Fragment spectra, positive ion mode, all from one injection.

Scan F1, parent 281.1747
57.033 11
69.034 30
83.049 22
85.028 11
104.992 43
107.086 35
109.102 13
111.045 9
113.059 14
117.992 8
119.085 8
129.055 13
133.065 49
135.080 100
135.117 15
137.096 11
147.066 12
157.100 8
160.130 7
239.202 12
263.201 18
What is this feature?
Ion formula C16H25O4+; adduct and structure open. Confidence 0.96. Elutes at 80 s. CE 30.
Annotated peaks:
- 137.096: C9H13O+
- 135.117: C10H15+
- 135.080: C9H11O+
- 133.065: C9H9O+
- 129.055: C6H9O3+
- 119.085: C9H11+
- 113.059: C6H9O2+
- 111.045: C6H7O2+
- 109.102: C8H13+
- 107.086: C8H11+
- 85.028: C4H5O2+
- 83.049: C5H7O+
- 69.034: C4H5O+
- 57.033: C3H5O+

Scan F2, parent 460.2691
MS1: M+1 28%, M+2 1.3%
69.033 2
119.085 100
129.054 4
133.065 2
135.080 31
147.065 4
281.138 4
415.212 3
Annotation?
Formula only (level 4): ion C26H38NO6+; adduct uncertain. Elutes at 82 s. CE 30.
Annotated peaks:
- 135.080: C9H11O+
- 129.054: C6H9O3+
- 119.085: C9H11+

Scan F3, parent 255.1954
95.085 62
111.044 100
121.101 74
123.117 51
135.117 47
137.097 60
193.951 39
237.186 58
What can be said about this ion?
C15H27O3+; most likely C15H26O3 as [M+H]+. No structure assigned. Confidence 0.90. Elutes at 82 s. CE 30.
Annotated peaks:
- 237.186: C15H25O2+ (loss of H2O)
- 137.097: C9H13O+
- 135.117: C10H15+
- 123.117: C9H15+
- 121.101: C9H13+
- 111.044: C6H7O2+
- 95.085: C7H11+

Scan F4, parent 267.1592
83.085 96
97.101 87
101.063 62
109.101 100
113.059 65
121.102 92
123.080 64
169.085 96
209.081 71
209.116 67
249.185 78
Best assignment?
Ion formula C15H23O4+; adduct and structure open. Confidence 0.96. Elutes at 82 s. CE 30.
Annotated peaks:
- 209.116: C12H17O3+ (loss of C3H6O)
- 209.081: C11H13O4+ (loss of C4H10)
- 169.085: C9H13O3+ (loss of C6H10O)
- 123.080: C8H11O+
- 121.102: C9H13+
- 113.059: C6H9O2+
- 109.101: C8H13+
- 97.101: C7H13+
- 83.085: C6H11+
Candidates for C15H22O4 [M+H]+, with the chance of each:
- 4-hydroxy-3-pentanoyl-6-pentylpyran-2-one, CCCCCc1cc(O)c(C(=O)CCCC)c(=O)o1 0.14
- Leptospermone, CC(C)CC(=O)C1C(=O)C(C)(C)C(=O)C(C)(C)C1=O 0.05
- not listed 0.81

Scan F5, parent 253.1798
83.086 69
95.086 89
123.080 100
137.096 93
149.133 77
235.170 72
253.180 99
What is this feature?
Ion formula C15H25O3+; adduct and structure open. Confidence 0.99. Elutes at 84 s. CE 30.
Annotated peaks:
- 253.180: C15H25O3+ (precursor)
- 235.170: C15H23O2+ (loss of H2O)
- 149.133: C11H17+
- 137.096: C9H13O+
- 123.080: C8H11O+
- 95.086: C7H11+
- 83.086: C6H11+

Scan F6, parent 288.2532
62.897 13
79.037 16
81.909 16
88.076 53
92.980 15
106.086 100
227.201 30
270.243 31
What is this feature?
[M+H]+ of C16H33NO3: Lauryl diethanolamide, CCCCCCCCCCCC(=O)N(CCO)CCO, or an isomer much like it. Likely class: Fatty Acyls. Confidence 0.96. Elutes at 84 s. CE 30.
Annotated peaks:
- 270.243: C16H32NO2+ (loss of H2O)
- 227.201: C14H27O2+ (loss of C2H7NO)
- 106.086: C4H12NO2+
- 88.076: C4H10NO+
Candidates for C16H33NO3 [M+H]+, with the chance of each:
- Lauryl diethanolamide, CCCCCCCCCCCC(=O)N(CCO)CCO 0.15
- not listed 0.85

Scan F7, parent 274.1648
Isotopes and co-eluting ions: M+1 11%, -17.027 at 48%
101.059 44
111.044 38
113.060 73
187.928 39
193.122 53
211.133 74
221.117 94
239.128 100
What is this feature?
C13H24NO5+; most likely C13H20O5 as [M+NH4]+. No structure assigned. Confidence 0.93. Elutes at 84 s. CE 30.
Annotated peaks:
- 239.128: C13H19O4+ (loss of H2O + NH3)
- 221.117: C13H17O3+ (loss of 2 H2O + NH3)
- 211.133: C12H19O3+ (loss of CH5NO2)
- 193.122: C12H17O2+ (loss of CH7NO3)
- 113.060: C6H9O2+
- 111.044: C6H7O2+
- 101.059: C5H9O2+
Candidates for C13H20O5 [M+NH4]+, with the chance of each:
- CC1CC(C)(C2OC(=O)C(C)C(O)C2C)OC1=O 0.19
- CC(=O)C1(C)CC2(O)CC(C)(C(C)=O)OC2(C)O1 0.08
- not listed 0.73

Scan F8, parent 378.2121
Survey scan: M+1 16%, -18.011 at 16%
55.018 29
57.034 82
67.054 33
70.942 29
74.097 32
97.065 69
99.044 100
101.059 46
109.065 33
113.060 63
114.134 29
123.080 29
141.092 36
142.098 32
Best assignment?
Ion formula C17H32NO8+; adduct and structure open. Confidence 0.98. Elutes at 86 s. CE 30.
Annotated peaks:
- 123.080: C8H11O+
- 113.060: C6H9O2+
- 109.065: C7H9O+
- 101.059: C5H9O2+
- 99.044: C5H7O2+
- 97.065: C6H9O+
- 67.054: C5H7+
- 57.034: C3H5O+
- 55.018: C3H3O+

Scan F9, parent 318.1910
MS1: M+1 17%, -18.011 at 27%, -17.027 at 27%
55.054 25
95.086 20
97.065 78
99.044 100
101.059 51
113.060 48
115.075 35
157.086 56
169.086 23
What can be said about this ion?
Ion formula C15H28NO6+; adduct and structure open. Confidence 0.99. Elutes at 86 s. CE 30.
Annotated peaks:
- 169.086: C9H13O3+
- 157.086: C8H13O3+
- 115.075: C6H11O2+
- 113.060: C6H9O2+
- 101.059: C5H9O2+
- 99.044: C5H7O2+
- 97.065: C6H9O+
- 95.086: C7H11+
- 55.054: C4H7+

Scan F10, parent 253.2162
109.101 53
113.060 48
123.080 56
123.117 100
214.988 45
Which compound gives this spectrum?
Ion formula C16H29O2+; adduct and structure open. Confidence 0.96. Elutes at 87 s. CE 30.
Annotated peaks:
- 123.117: C9H15+
- 123.080: C8H11O+
- 113.060: C6H9O2+
- 109.101: C8H13+

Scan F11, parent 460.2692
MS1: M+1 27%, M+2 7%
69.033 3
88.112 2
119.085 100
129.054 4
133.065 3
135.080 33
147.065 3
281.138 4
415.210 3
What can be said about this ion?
Level 4: C26H38NO6+. Elutes at 88 s. CE 30.
Annotated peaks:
- 281.138: C15H21O5+
- 135.080: C9H11O+
- 129.054: C6H9O3+
- 119.085: C9H11+

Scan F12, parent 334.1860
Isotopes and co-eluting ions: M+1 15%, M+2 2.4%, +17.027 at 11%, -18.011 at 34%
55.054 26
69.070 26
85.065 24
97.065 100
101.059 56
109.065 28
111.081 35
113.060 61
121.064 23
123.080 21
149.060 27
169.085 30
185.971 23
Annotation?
Ion formula C15H28NO7+; adduct and structure open. Confidence 0.97. Elutes at 88 s. CE 30.
Annotated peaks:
- 169.085: C9H13O3+
- 149.060: C9H9O2+
- 123.080: C8H11O+
- 121.064: C8H9O+
- 113.060: C6H9O2+
- 111.081: C7H11O+
- 109.065: C7H9O+
- 101.059: C5H9O2+
- 97.065: C6H9O+
- 85.065: C5H9O+
- 69.070: C5H9+
- 55.054: C4H7+

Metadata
Source: Caenorhabditis elegans
Instrument: Thermo Orbitrap ID-X Tribrid
Method: positive mode lipidomics, C18
Medium: NGM plates with OP50, 51 mM NaCl
Material: whole worms (day 1 adults)
Time: day 1 adult
Genotype: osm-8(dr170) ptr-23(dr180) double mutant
This injection: sample source: C.Elegans tissue
Project: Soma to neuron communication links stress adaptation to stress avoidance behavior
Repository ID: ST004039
